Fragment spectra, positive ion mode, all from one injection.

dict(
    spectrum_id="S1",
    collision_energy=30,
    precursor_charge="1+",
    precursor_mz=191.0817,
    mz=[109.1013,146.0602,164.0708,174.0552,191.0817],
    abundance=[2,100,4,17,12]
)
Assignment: Composition C10H11N2O2+; not identified further. (p = 0.99). Eluted at 1.3 min.
Peaks: 191.0817: C10H11N2O2+ precursor; 174.0552: C10H8NO2+ (loss of NH3); 164.0708: C9H10NO2+ (loss of HCN); 146.0602: C9H8NO+ (loss of CH3NO)

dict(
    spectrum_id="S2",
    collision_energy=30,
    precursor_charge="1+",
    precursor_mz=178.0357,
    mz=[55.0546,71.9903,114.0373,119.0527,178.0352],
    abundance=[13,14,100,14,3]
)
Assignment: [M+H]+ of sulforaphane (C6H11NOS2); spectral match. CS(=O)CCCCN=C=S. Belongs to Organosulfur compounds > Sulfoxides. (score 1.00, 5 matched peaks). Eluted at 1.3 min.
Peaks: 178.0352: C6H12NOS2+ precursor; 119.0527: C5H11OS+ (loss of CHNS); 114.0373: C5H8NS+ (loss of CH4OS); 71.9903: C2H2NS+; 55.0546: C4H7+

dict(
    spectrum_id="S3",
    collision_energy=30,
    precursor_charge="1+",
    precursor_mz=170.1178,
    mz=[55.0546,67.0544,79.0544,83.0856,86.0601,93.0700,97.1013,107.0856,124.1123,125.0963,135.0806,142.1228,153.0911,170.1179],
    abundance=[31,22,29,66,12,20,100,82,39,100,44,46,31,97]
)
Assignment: Composition C9H16NO2+; not identified further. (p = 1.00). Eluted at 1.3 min.
Peaks: 170.1179: C9H16NO2+ precursor; 153.0911: C9H13O2+ (loss of NH3); 142.1228: C8H16NO+ (loss of CO); 135.0806: C9H11O+ (loss of H2O + NH3); 125.0963: C8H13O+ (loss of CH3NO); 124.1123: C8H14N+ (loss of CH2O2); 107.0856: C8H11+ (loss of CH5NO2); 97.1013: C7H13+ (loss of C2H3NO2); 93.0700: C7H9+ (loss of C2H7NO2); 86.0601: C4H8NO+ (loss of C5H8O); 83.0856: C6H11+ (loss of C3H5NO2); 79.0544: C6H7+ (loss of C3H9NO2); 67.0544: C5H7+; 55.0546: C4H7+

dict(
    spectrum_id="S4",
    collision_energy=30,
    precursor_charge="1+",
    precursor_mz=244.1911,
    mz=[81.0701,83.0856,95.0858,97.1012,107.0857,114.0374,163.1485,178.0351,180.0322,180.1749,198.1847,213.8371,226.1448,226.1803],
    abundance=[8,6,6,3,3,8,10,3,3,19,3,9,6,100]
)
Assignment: Likely formula C13H25NO3 ([M+H]+, ion C13H26NO3+). Likely class: Fatty Acyls. (p = 0.94). Eluted at 1.3 min.
Ranked candidates for C13H25NO3 [M+H]+: 13-amino-13-oxotridecanoic acid, NC(=O)CCCCCCCCCCCC(=O)O (in silico), p=0.21; something else, p=0.79
Peaks: 226.1803: C13H24NO2+ (loss of H2O); 180.1749: C12H22N+ (loss of CH2O2 + H2O); 163.1485: C12H19+ (loss of CH7NO3); 95.0858: C7H11+; 83.0856: C6H11+; 81.0701: C6H9+

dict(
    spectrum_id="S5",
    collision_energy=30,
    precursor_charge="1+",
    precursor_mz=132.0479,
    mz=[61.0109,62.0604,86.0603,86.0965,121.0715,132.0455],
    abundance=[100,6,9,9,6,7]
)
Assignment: Composition C5H10NOS+; not identified further. (p = 1.00). Eluted at 1.3 min.
Peaks: 86.0603: C4H8NO+ (loss of CH2S); 62.0604: C2H8NO+ (loss of C3H2S); 61.0109: C2H5S+ (loss of C3H5NO)

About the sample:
Species: Arabidopsis thaliana
MS platform: Thermo Q Exactive HF hybrid Orbitrap
Method: HILIC amide, positive mode
Material: plant tissue
Project: Arabidopsis Nit1 knockout metabolomics
Accession: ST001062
